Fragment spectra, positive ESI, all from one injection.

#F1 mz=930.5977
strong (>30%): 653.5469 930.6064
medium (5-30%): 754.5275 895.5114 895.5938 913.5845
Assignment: Likely formula C49H85O13P ([M+NH4]+, ion C49H89NO13P+). Class: Glycerophospholipids. Estimated probability 0.98. Retention 363 s.

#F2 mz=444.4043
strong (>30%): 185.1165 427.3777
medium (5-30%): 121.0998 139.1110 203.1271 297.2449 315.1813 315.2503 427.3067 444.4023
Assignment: Composition C26H54NO4+; not identified further. Class: Fatty Acyls. Estimated probability 1.00. Retention 337 s.
Annotated peaks: 444.4023: precursor; 427.3777: C26H51O4+ (NH3 lost); 315.2503: C18H35O4+ (C8H19N lost); 203.1271: C10H19O4+; 185.1165: C10H17O3+; 139.1110: C9H15O+; 121.0998: C9H13+

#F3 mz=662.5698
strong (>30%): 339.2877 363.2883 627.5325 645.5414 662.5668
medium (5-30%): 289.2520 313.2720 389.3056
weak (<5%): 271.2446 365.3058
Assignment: Lipid: DG 38:4 (C41H72O5, [M+NH4]+). Only the total of carbons and double bonds is known. Retention 475 s.
Annotated peaks: 662.5668: precursor; 645.5414: C41H73O5+ (NH3 lost); 627.5325: C41H71O4+ (H2O + NH3 lost); 389.3056: C25H41O3+; 365.3058: C23H41O3+; 363.2883: C23H39O3+; 339.2877: C21H39O3+; 313.2720: C19H37O3+; 289.2520: C20H33O+

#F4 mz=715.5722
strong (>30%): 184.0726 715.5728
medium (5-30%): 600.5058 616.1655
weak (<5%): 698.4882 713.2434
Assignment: Fragments are those of a sphingomyelin. Mass fits SM 35:2;O2, C40H79N2O6P, as [M+H]+. Retention 339 s.
Annotated peaks: 715.5728: precursor; 184.0726: C5H15NO4P+

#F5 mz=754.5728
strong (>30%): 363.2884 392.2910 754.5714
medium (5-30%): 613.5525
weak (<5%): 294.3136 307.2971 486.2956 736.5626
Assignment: Composition C43H81NO7P+; not identified further. Class: Glycerophospholipids. Estimated probability 1.00. Retention 449 s.
Annotated peaks: 754.5714: precursor; 736.5626: C43H79NO6P+ (H2O lost); 613.5525: C41H73O3+ (C2H8NO4P lost); 486.2956: C25H45NO6P+; 363.2884: C23H39O3+

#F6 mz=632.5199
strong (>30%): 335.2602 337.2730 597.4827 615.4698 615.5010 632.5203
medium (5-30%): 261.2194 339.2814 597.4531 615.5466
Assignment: Composition C39H70NO5+; not identified further. Class: Glycerolipids. Estimated probability 1.00. Retention 420 s.
Annotated peaks: 632.5203: precursor; 615.5010: C39H67O5+ (NH3 lost); 597.4827: C39H65O4+ (H2O + NH3 lost); 337.2730: C21H37O3+; 335.2602: C24H33N+•; 261.2194: C18H29O+

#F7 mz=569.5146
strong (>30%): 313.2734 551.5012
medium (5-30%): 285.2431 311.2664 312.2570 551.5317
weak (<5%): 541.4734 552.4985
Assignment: Best ion formula, uncertain: C35H69O5+. Retention 479 s.
Annotated peaks: 551.5012: C35H67O4+ (H2O lost); 313.2734: C19H37O3+; 285.2431: C17H33O3+

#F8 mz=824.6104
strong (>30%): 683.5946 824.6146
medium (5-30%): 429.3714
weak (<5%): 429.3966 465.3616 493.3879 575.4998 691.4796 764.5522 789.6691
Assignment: Fragments are those of a phosphatidylethanolamine. Mass fits PE 42:4, C47H86NO8P, as [M+H]+. Retention 485 s.
Annotated peaks: 824.6146: precursor; 764.5522: C44H79NO7P+ (C3H8O lost); 683.5946: C45H79O4+ (C2H8NO4P lost); 575.4998: C37H67O4+; 493.3879: C30H53O5+; 429.3714: C29H49O2+

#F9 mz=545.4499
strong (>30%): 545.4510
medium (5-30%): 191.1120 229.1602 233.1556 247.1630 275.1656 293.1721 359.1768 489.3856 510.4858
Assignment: Not annotated. Retention 479 s.

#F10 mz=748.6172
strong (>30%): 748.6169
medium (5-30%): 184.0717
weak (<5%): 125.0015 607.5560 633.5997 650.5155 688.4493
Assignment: Lipid: PC O-34:0 (C42H86NO7P, [M+H]+). Retention 452 s.
Annotated peaks: 748.6169: precursor; 184.0717: C5H15NO4P+

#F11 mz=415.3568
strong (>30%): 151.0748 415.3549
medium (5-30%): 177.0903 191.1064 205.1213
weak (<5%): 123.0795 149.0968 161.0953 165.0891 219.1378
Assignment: Composition C28H47O2+; not identified further. Estimated probability 0.99. Retention 397 s.
Annotated peaks: 415.3549: precursor; 219.1378: C14H19O2+ (C14H28 lost); 205.1213: C13H17O2+; 191.1064: C12H15O2+; 177.0903: C11H13O2+; 151.0748: C9H11O2+; 123.0795: C8H11O+

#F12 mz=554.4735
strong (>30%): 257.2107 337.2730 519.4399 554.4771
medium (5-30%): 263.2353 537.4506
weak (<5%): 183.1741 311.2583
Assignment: Head-group and chain ions give diacylglycerol: DG 12:0_18:2, C33H60O5, [M+NH4]+. Retention 388 s.
Annotated peaks: 554.4771: precursor; 537.4506: C33H61O5+ (NH3 lost); 519.4399: C33H59O4+ (H2O + NH3 lost); 337.2730: C21H37O3+; 311.2583: C19H35O3+; 263.2353: C18H31O+; 257.2107: C15H29O3+

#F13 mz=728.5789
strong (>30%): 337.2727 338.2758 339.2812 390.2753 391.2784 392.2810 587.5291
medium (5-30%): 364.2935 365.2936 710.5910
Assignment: Not annotated. Retention 410 s.

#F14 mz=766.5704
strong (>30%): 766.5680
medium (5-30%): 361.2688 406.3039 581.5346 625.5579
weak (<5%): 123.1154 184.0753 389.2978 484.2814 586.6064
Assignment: Composition C44H81NO7P+; not identified further. Class: Glycerophospholipids. Estimated probability 0.98. Retention 447 s.
Annotated peaks: 766.5680: precursor; 625.5579: C42H73O3+ (C2H8NO4P lost); 484.2814: C25H43NO6P+; 406.3039: C25H42O4+•; 184.0753: C12H10NO+; 123.1154: C9H15+

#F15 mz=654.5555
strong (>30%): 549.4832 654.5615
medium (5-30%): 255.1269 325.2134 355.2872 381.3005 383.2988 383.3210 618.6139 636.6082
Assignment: No annotation. Retention 510 s.

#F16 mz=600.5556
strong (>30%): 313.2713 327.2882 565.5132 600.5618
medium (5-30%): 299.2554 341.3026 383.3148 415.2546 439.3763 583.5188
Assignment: [M+NH4]+ of DG 16:0_17:0, C36H70O5 (rule-based lipid annotation). The spectrum gives chain length, not branching or attachment site. Retention 487 s.
Annotated peaks: 341.3026: C21H41O3+; 327.2882: C20H39O3+; 313.2713: C19H37O3+; 299.2554: C18H35O3+

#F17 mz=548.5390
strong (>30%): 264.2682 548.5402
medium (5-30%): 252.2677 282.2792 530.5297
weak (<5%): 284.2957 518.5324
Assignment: Composition C36H70NO2+; not identified further. Class: Sphingolipids. Estimated probability 1.00. Retention 448 s.
Annotated peaks: 548.5402: precursor; 530.5297: C36H68NO+ (H2O lost); 282.2792: C18H36NO+; 264.2682: C18H34N+; 252.2677: C17H34N+

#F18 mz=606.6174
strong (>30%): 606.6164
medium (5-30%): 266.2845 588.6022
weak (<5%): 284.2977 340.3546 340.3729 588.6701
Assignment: Composition C40H80NO2+; not identified further. Class: Sphingolipids. Estimated probability 1.00. Retention 519 s.
Possible structures for C40H79NO2 [M+H]+ (probability): N-[(E,2S,3R)-3-hydroxyoctadec-4-en-2-yl]docosanamide, CCCCCCCCCCCCCC=CC(O)C(C)NC(=O)CCCCCCCCCCCCCCCCCCCCC 0.43; CCCCCCCCCCCCCC=CC(O)CCNC(=O)CCCCCCCCCCCCCCCCCCCCC (in silico) 0.03; CCCCCCCCCCCCCC=CCC(CO)NC(=O)CCCCCCCCCCCCCCCCCCCCC (in silico) 0.03; something else 0.51
Annotated peaks: 606.6164: precursor; 588.6022: C40H78NO+ (H2O lost); 340.3546: C22H46NO+; 266.2845: C18H36N+

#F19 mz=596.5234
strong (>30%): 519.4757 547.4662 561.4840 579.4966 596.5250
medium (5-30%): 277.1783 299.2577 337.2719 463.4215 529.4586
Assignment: diacylglycerol; DG 33:2; C36H66O5; [M+NH4]+. Sum composition; the individual chains are not resolved. Retention 438 s.
Annotated peaks: 596.5250: precursor; 579.4966: C36H67O5+ (NH3 lost); 561.4840: C36H65O4+ (H2O + NH3 lost); 529.4586: C35H61O3+ (CH9NO2 lost); 519.4757: C34H63O3+ (C2H7NO2 lost); 337.2719: C21H37O3+; 299.2577: C18H35O3+; 277.1783: C17H25O3+

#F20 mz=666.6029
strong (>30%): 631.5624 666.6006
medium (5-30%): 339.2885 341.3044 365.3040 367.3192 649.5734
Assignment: Likely formula C41H76O5 ([M+NH4]+, ion C41H80NO5+). Class: Glycerolipids. Estimated probability 0.99. Retention 515 s.
Annotated peaks: 666.6006: precursor; 649.5734: C41H77O5+ (NH3 lost); 631.5624: C41H75O4+ (H2O + NH3 lost); 367.3192: C23H43O3+; 365.3040: C23H41O3+; 341.3044: C21H41O3+; 339.2885: C21H39O3+

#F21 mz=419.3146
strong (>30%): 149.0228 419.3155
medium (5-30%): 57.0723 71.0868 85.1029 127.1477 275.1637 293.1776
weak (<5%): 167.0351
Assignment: Composition C26H43O4+; not identified further. Another ion of the same compound would help confirm this. Estimated probability 0.90. Retention 295 s.
Annotated peaks: 419.3155: precursor; 275.1637: C17H23O3+ (C9H20O lost); 149.0228: C8H5O3+; 127.1477: C9H19+

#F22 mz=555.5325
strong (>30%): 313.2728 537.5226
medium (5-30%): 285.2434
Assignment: Composition C35H71O4+; not identified further. Class: Glycerolipids. Estimated probability 1.00. Retention 507 s.
Annotated peaks: 537.5226: C35H69O3+ (H2O lost); 313.2728: C19H37O3+; 285.2434: C17H33O3+

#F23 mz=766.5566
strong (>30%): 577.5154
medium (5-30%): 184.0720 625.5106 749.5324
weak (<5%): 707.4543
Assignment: Level 3: PG 34:1 | C40H77O10P | [M+NH4]+. Retention 357 s.
Annotated peaks: 749.5324: C40H78O10P+ (NH3 lost); 625.5106: C34H74O7P+ (C6H7NO3 lost); 577.5154: C37H69O4+ (C3H12NO6P lost)

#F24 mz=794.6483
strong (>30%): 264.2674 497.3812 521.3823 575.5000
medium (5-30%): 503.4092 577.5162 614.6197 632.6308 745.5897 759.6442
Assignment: Fragments are those of a hexosylceramide. Mass fits HexCer 18:1;O2/23:2, C47H87NO8, as [M+H]+. Double-bond positions are not determined. Retention 503 s.
Annotated peaks: 632.6308: C42H82NO2+ (C5H6O6 lost); 614.6197: C42H80NO+ (C5H8O7 lost); 577.5162: C37H69O4+; 575.5000: C37H67O4+; 521.3823: C31H53O6+; 503.4092: C32H55O4+; 497.3812: C29H53O6+; 264.2674: C18H34N+

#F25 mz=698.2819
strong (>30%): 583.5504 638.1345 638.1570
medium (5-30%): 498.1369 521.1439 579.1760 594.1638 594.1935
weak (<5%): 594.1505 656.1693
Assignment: No confident match or formula. Retention 405 s.

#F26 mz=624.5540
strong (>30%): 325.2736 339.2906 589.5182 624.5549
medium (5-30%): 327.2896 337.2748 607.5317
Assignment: Composition C38H74NO5+; not identified further. Class: Glycerolipids. Estimated probability 1.00. Retention 471 s.
Annotated peaks: 624.5549: precursor; 607.5317: C38H71O5+ (NH3 lost); 589.5182: C38H69O4+ (H2O + NH3 lost); 327.2896: C20H39O3+; 325.2736: C20H37O3+

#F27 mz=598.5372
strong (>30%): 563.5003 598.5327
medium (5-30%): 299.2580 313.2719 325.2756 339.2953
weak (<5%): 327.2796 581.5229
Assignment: Likely formula C36H68O5 ([M+NH4]+, ion C36H72NO5+). Class: Glycerolipids. Estimated probability 0.99. Retention 470 s.
Annotated peaks: 598.5327: precursor; 563.5003: C36H67O4+ (H2O + NH3 lost); 325.2756: C23H35N+•; 313.2719: C19H37O3+; 299.2580: C18H35O3+

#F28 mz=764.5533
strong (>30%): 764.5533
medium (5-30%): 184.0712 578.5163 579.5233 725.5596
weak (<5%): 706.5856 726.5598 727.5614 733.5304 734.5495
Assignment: ether phosphatidylcholine; PC O-36:6; C44H78NO7P; [M+H]+. Only the total of carbons and double bonds is known. Retention 347 s.
Annotated peaks: 764.5533: precursor; 734.5495: C43H77NO6P+ (CH2O lost); 184.0712: C9H12O4+•

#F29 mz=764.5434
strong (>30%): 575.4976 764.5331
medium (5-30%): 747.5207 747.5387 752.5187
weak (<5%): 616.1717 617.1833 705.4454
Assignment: PG 34:2, C40H75O10P, [M+NH4]+; phosphatidylglycerol (or its isomer BMP) by its class-specific fragments. Retention 332 s.

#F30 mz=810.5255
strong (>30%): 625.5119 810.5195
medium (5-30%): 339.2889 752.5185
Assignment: Lipid: PS 38:5 (C44H76NO10P, [M+H]+). Retention 335 s.
Annotated peaks: 810.5195: precursor; 752.5185: C42H75NO8P+ (C2H2O2 lost); 339.2889: C21H39O3+

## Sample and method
Organism or sample type: Homo sapiens
Material: plasma
Dataset: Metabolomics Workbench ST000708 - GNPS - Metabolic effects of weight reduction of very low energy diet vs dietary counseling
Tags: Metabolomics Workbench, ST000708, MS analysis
